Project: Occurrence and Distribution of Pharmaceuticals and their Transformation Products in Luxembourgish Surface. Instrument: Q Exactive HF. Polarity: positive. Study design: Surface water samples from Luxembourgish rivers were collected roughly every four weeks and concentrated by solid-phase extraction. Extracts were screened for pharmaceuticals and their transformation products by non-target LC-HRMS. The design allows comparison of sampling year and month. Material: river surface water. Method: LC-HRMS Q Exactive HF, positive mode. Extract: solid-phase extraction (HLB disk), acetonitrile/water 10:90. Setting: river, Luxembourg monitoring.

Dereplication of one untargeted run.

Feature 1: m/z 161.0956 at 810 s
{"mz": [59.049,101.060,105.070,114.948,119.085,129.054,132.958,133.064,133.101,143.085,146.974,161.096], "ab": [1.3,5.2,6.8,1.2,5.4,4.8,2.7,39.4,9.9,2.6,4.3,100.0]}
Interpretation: The ion is C11H13O+.

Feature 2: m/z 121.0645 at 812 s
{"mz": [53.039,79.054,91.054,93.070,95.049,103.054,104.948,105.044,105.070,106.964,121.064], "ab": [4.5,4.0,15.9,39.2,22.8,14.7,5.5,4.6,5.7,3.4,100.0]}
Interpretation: The ion is C8H9O+.

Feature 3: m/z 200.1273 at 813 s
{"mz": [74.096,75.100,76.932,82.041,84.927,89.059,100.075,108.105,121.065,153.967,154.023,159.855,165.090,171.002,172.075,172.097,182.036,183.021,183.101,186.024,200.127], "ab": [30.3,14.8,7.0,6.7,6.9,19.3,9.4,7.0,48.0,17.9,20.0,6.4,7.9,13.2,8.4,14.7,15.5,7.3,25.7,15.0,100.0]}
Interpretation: The ion is C10H18NO3+.

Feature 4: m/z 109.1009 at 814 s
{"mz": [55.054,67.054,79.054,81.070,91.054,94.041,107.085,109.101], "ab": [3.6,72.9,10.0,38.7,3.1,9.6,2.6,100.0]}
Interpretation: The ion is C8H13+.

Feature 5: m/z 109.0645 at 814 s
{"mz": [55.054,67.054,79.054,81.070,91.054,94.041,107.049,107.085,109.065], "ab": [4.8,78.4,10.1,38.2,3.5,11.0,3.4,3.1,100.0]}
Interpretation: The ion is C7H9O+.

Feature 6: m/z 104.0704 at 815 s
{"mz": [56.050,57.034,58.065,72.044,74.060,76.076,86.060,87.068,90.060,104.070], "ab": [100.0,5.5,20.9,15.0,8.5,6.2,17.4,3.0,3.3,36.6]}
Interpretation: The ion is C4H10NO2+.

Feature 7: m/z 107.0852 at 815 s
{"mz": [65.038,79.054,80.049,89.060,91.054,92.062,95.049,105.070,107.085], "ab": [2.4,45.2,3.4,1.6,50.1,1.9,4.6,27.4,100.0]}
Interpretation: The ion is C8H11+.
Candidates for C8H12O [M+H-H2O]+, with the chance of each: 2,5-dimethylcyclohexa-2,4-dien-1-ol, CC1=CC=C(C)C(O)C1 0.07; 1,5-dimethylcyclohexa-2,4-dien-1-ol, CC1=CC=CC(C)(O)C1 0.06; 1,4-dimethylcyclohexa-2,4-dien-1-ol, CC1=CCC(C)(O)C=C1 0.05; none of these 0.82

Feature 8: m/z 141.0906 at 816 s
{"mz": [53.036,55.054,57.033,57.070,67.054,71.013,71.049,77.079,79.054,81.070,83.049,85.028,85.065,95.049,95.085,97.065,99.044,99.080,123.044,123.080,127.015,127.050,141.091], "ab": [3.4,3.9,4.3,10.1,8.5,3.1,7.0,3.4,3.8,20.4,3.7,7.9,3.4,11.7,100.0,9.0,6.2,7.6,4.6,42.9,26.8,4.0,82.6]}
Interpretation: The ion is C8H13O2+.
Candidates for C8H14O3 [M+H-H2O]+, with the chance of each: 4-keto-n-caprylic acid, CCCCC(=O)CCC(=O)O 0.10; none of these 0.90

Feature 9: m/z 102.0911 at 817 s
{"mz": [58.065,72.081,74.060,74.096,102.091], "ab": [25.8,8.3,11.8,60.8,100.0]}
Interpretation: The ion is C5H12NO+.

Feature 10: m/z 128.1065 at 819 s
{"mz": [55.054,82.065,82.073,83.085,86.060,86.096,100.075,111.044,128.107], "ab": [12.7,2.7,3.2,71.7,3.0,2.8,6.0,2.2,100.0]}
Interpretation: The ion is C7H14NO+.

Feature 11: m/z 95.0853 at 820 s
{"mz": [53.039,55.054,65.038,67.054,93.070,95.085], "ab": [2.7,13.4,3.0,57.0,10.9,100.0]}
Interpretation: The ion is C7H11+.

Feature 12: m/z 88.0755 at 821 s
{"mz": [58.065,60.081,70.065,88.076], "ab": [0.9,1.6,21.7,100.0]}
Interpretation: C4H10NO+; most likely C4H9NO as [M+H]+. No structure assigned.
Candidates for C4H9NO [M+H]+, with the chance of each: 2-(1-Aziridinyl)ethanol, OCCN1CC1 0.34; 3-ethylaziridin-2-ol, CCC1NC1O 0.10; (1-methylaziridin-2-yl)methanol, CN1CC1CO 0.09; none of these 0.47
